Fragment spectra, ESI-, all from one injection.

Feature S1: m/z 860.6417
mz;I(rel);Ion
61.003;66;
61.006;42;
78.958;80;
168.043;61;
255.233;326;C16H31O2-
281.248;165;
283.264;326;C18H35O2-
309.280;1000;C20H37O2-
311.295;48;
337.311;212;C22H41O2-
527.671;35;
535.791;37;
800.617;68;C45H87NO8P-
PC 38:1, C46H90NO8P, [M+HCOO]-; phosphatidylcholine by its class-specific fragments. Sum composition; the individual chains are not resolved. Elutes at 700 s.

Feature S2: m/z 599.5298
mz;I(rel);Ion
51.985;385;
61.005;1000;
177.887;459;
241.194;429;C13H25N2O2-
302.189;896;C16H29ClNO2-
324.266;452;
359.342;492;
383.108;421;
C36H72ClN2O2-; most likely C36H72N2O2 as [M+Cl]-. No structure assigned. This ion alone may not settle the call. Confidence 0.90. Elutes at 687 s.

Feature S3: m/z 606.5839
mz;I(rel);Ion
61.008;87;
214.768;215;
223.207;319;C15H27O-
249.223;205;C17H29O-
267.232;82;
321.317;340;C22H41O-
338.343;166;C22H44NO-
339.327;126;C22H43O2-
350.344;117;C23H44NO-
364.359;1000;C24H46NO-
380.354;104;C24H46NO2-
574.562;61;C38H72NO2-
576.574;100;C38H74NO2-
606.588;259;C39H76NO3- precursor
The ion is C39H76NO3-. Likely class: Sphingolipids. Confidence 1.00. Elutes at 727 s.

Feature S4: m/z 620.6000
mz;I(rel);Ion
214.776;103;
214.810;36;
237.222;303;C16H29O-
263.239;190;C18H31O-
266.250;74;
321.317;300;C22H41O-
337.347;33;
338.344;195;C22H44NO-
339.328;119;C22H43O2-
364.359;1000;C24H46NO-
380.354;104;C24H46NO2-
572.578;59;C39H74NO-
590.588;70;C39H76NO2-
620.600;249;C40H78NO3- precursor
Level 3: C40H79NO3 | [M-H]- | Cer 40:1;O2 or isomer. Only the total of carbons and double bonds is known. Class: ceramide. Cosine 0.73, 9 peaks. Elutes at 742 s.

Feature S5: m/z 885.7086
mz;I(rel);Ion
78.958;1000;
100.917;130;
119.112;131;
168.043;734;C8H8O4-•
194.851;154;
245.935;158;
283.264;165;C18H35O2-
322.010;165;
473.295;140;C27H42N2O3P-
819.041;159;
825.686;365;C48H94N2O6P-
Lipid: SM 44:2;O2 (C49H97N2O6P, [M+HCOO]-). Elutes at 738 s.

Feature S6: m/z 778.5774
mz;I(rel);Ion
59.013;31;
61.003;76;
78.958;111;
82.044;32;
140.010;42;
140.098;36;
182.814;31;
259.243;107;C19H31-
272.870;33;
303.233;1000;C20H31O2-
331.263;69;
465.963;31;
474.330;62;
492.346;167;C25H51NO6P-
C45H81NO7P-; most likely C45H82NO7P as [M-H]-. No structure assigned. Likely class: Glycerophospholipids. Confidence 0.98. Elutes at 696 s.

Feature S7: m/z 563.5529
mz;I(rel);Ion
60.940;31;
109.090;24;
214.962;184;
254.248;143;
280.264;24;
282.280;127;
293.727;24;
297.291;1000;C18H37N2O-
325.322;952;C20H41N2O-
563.552;714;C36H71N2O2- precursor
C36H71N2O2-; most likely C36H72N2O2 as [M-H]-. No structure assigned. Confidence 0.97. Elutes at 685 s.
Structure candidates for C36H72N2O2 [M-H]-, most likely first: 0.46 N-[2-(hexadecanoylamino)ethyl]octadecanamide, CCCCCCCCCCCCCCCCCC(=O)NCCNC(=O)CCCCCCCCCCCCCCC; 0.54 other

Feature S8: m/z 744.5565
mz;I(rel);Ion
61.003;108;
78.958;87;
255.231;46;
281.249;1000;C18H33O2-
283.265;363;C18H35O2-
311.993;50;
481.854;43;
C41H79NO8P-; most likely C41H80NO8P as [M-H]-. No structure assigned. Likely class: Glycerophospholipids. Confidence 0.98. Elutes at 682 s.

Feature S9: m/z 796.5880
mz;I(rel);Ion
60.990;67;
60.992;59;
78.958;101;
140.011;103;
214.824;430;
279.233;62;C18H31O2-
283.265;107;C18H35O2-
305.249;1000;C20H33O2-
311.295;481;C20H39O2-
333.280;166;C22H37O2-
666.518;55;
C45H83NO8P-; most likely C45H84NO8P as [M-H]-. No structure assigned. Likely class: Glycerophospholipids. Confidence 0.91. Elutes at 693 s.

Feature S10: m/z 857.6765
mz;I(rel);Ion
61.011;172;
78.958;1000;
87.962;92;
161.986;98;
168.042;695;C8H8O4-•
514.729;116;
713.152;158;
797.655;394;C46H90N2O6P-
Fragments are those of a sphingomyelin. Mass fits SM 42:2;O2, C47H93N2O6P, as [M+HCOO]-. Elutes at 709 s.

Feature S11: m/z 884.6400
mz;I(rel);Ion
94.890;57;
138.851;59;
168.043;76;C4H11NO4P-
219.167;68;
304.144;69;
305.249;1000;C20H33O2-
311.296;414;C20H39O2-
333.280;134;C22H37O2-
375.430;73;
824.615;128;
Head-group and chain ions give phosphatidylcholine: PC 20:0_20:3, C48H90NO8P, [M+HCOO]-. Elutes at 686 s.

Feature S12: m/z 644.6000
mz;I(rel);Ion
61.006;80;
235.207;365;C16H27O-
248.239;51;C17H30N-
261.223;199;C18H29O-
264.233;62;
347.333;229;C24H43O-
364.360;151;C24H46NO-
365.342;128;C24H45O2-
388.359;172;C26H46NO-
390.374;1000;C26H48NO-
406.369;132;C26H48NO2-
586.329;50;
614.590;83;C41H76NO2-
644.603;275;C42H78NO3- precursor
The ion is C42H78NO3-. Confidence 1.00. Elutes at 708 s.

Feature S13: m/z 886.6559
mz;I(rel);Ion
78.957;60;
279.233;1000;C18H31O2-
295.036;45;
302.346;44;
307.264;78;C20H35O2-
339.328;326;C22H43O2-
339.368;72;
361.169;54;
559.747;50;
C49H93NO10P-; most likely C48H92NO8P as [M+HCOO]-. No structure assigned. Likely class: Glycerophospholipids. Confidence 0.91. Elutes at 708 s.

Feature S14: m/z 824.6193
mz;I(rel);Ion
61.000;62;
78.958;84;
135.095;43;
168.042;55;
168.924;44;
224.069;59;C7H15NO5P-
279.234;43;C18H31O2-
305.249;1000;C20H33O2-
311.296;527;C20H39O2-
314.966;38;
592.989;38;
The ion is C47H87NO8P-. This ion alone may not settle the call. Confidence 0.96. Elutes at 683 s.

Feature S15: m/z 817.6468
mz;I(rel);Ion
61.005;168;
78.958;1000;
97.955;94;
168.043;742;C8H8O4-•
302.235;287;C16H32NO4-
349.720;95;
556.226;104;
757.623;403;C43H86N2O6P-
Lipid: SM 39:1;O2 (C44H89N2O6P, [M+HCOO]-). Elutes at 695 s.

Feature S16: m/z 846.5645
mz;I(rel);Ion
61.002;87;
61.005;134;
78.958;536;
114.107;75;
168.042;258;
180.075;67;
281.249;978;C18H33O2-
283.264;94;
295.264;278;
297.281;351;C19H37O2-
326.968;67;
331.264;1000;
467.981;75;
786.617;83;
Lipid PE O-40:5 (C45H82NO7P, [M-H+HCOONa]-); chains and positions are not fixed. This ion alone may not settle the call. Confidence 0.93. Elutes at 687 s.

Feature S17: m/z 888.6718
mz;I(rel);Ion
74.909;299;
255.233;1000;C16H31O2-
283.265;298;C18H35O2-
302.191;483;
309.277;325;
337.311;626;
365.344;841;C24H45O2-
407.414;333;
458.024;375;
The ion is C49H95NO10P-. Likely class: Glycerophospholipids. Confidence 0.93. Elutes at 732 s.

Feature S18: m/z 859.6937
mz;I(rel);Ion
61.013;94;
78.958;730;
85.099;58;
149.854;56;
168.042;613;C8H8O4-•
181.079;62;
302.189;221;C15H29NO3P-
342.296;58;
379.651;67;
504.451;54;
707.604;65;C47H79O4-
713.425;65;
799.671;1000;C46H92N2O6P-
Level 3: SM 42:1;O2 | C47H95N2O6P | [M+HCOO]-. Elutes at 742 s.

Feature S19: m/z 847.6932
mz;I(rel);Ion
61.003;191;
78.958;1000;
114.019;99;
168.042;829;C8H8O4-•
177.067;94;C9H9N2O2-
218.269;104;
221.147;130;
302.246;182;
657.105;110;
787.670;424;C45H92N2O6P-
Lipid: SM 41:0;O2 (C46H95N2O6P, [M+HCOO]-). Only the total of carbons and double bonds is known. Elutes at 739 s.

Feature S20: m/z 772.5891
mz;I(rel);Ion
61.003;91;
74.998;35;
78.958;117;
163.929;33;
168.043;96;C4H11NO4P-
224.071;51;C7H15NO5P-
255.233;750;C16H31O2-
280.233;36;
281.249;1000;C18H33O2-
283.265;438;C18H35O2-
309.280;731;C20H37O2-
355.441;39;
482.298;35;
600.360;40;
C43H83NO8P-; most likely C43H84NO8P as [M-H]-. No structure assigned. Likely class: Glycerophospholipids. Confidence 0.95. Elutes at 663 s.

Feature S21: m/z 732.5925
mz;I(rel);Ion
61.004;90;
78.958;52;
255.203;58;
255.233;1000;C16H31O2-
269.252;44;
283.265;90;C18H35O2-
494.363;49;C25H53NO6P-
601.974;43;
Lipid PE O-36:0 (C41H84NO7P, [M-H]-); chains and positions are not fixed. Confidence 0.92. Elutes at 691 s.

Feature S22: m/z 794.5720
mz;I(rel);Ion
61.001;198;
61.004;301;
77.938;149;
78.958;329;
92.869;145;
111.055;172;
140.011;323;
283.264;732;C18H35O2-
303.234;819;C20H31O2-
311.296;443;C20H39O2-
331.265;1000;C22H35O2-
345.720;182;
416.926;151;
602.733;166;
PE 40:4, C45H82NO8P, [M-H]-; phosphatidylethanolamine by its class-specific fragments. Elutes at 672 s.

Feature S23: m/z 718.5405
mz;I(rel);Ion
61.003;77;
78.958;38;
139.831;28;
196.038;43;C5H11NO5P-
255.233;1000;C16H31O2-
280.909;37;
283.265;486;C18H35O2-
Head-group and chain ions give phosphatidylethanolamine: PE 16:0_18:0, C39H78NO8P, [M-H]-. Branching and the place of the chain on the backbone are not determined. Elutes at 677 s.

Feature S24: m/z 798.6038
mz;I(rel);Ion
61.003;54;
78.958;108;
145.128;27;
168.042;85;
279.232;120;
281.247;59;
283.264;362;C18H35O2-
302.189;53;C15H29NO3P-
307.264;1000;C20H35O2-
309.280;45;C20H37O2-
323.016;26;
602.514;32;
C45H85NO8P-; most likely C45H86NO8P as [M-H]-. No structure assigned. Likely class: Glycerophospholipids. Confidence 0.96. Elutes at 669 s.
Structure candidates for C45H86NO8P [M-H]-, most likely first: 0.18 CCCCCC=CCC=CCCCCCCCCCC(=O)OC(COC(=O)CCCCCCCCCCCCCCCCC)COP(=O)(O)OCCN(C)C; 0.11 CCCCCC=CCC=CCCCCCCCCCC(=O)OCC(COP(=O)(O)OCCN(C)C)OC(=O)CCCCCCCCCCCCCCCCC; 0.71 other

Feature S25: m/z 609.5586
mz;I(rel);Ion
61.004;1000;
126.130;430;C8H16N-
147.183;453;
161.106;512;
203.929;483;
478.458;454;C35H58-•
546.583;479;
The ion is C37H73N2O4-. This ion alone may not settle the call. Confidence 0.95. Elutes at 683 s.

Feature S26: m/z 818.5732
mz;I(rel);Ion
61.003;190;
78.958;209;
86.983;94;
140.012;174;C2H7NO4P-
196.038;95;
278.807;102;
283.243;348;C21H31-
287.247;95;
303.233;179;C20H31O2-
311.296;1000;C20H39O2-
327.233;742;
phosphatidylethanolamine; PE 20:0_22:6; C47H82NO8P; [M-H]-. Chain lengths come from the fragments; sn-positions and double-bond positions are open. Elutes at 663 s.

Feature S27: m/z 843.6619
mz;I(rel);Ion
61.003;93;
78.958;1000;
112.050;46;
140.175;47;
168.042;829;C8H8O4-•
302.245;96;
314.815;47;
603.627;52;
783.639;376;C45H88N2O6P-
Fragments are those of a sphingomyelin. Mass fits SM 41:2;O2, C46H91N2O6P, as [M+HCOO]-. Elutes at 685 s.

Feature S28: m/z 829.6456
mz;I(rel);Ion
61.003;168;
62.024;76;
78.958;1000;
132.839;74;
168.043;665;C8H8O4-•
536.233;86;
623.198;91;
769.623;386;C44H86N2O6P-
sphingomyelin; SM 40:2;O2; C45H89N2O6P; [M+HCOO]-. Elutes at 679 s.

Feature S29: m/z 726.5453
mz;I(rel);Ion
61.002;61;
75.097;32;
78.958;74;
140.011;40;
222.164;38;
279.236;48;
281.249;1000;C18H33O2-
291.933;33;
307.265;60;C20H35O2-
703.095;35;
Lipid PE O-36:3 (C41H78NO7P, [M-H]-); chains and positions are not fixed. Confidence 0.95. Elutes at 662 s.

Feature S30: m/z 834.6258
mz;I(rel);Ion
61.002;108;
78.958;115;
81.108;38;
97.958;46;
114.982;39;
152.995;58;
191.004;47;
229.047;41;
255.233;385;C16H31O2-
283.265;1000;C18H35O2-
303.232;75;
311.295;226;C20H39O2-
602.988;43;
774.605;57;C43H85NO8P-
PC 18:0_18:0, C44H88NO8P, [M+HCOO]-; phosphatidylcholine by its class-specific fragments. Elutes at 702 s.

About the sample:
Sample origin: Mus musculus
Mass spectrometer: Thermo Q Exactive HF-X Orbitrap
Genotype: wild type
Material: liver
Method: reversed phase C18 lipidomics, positive/negative switching
Extract: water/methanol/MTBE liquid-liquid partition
Strain: C57BL/6J
Sample metadata: experimental factor(s): p53 +/+
Dataset: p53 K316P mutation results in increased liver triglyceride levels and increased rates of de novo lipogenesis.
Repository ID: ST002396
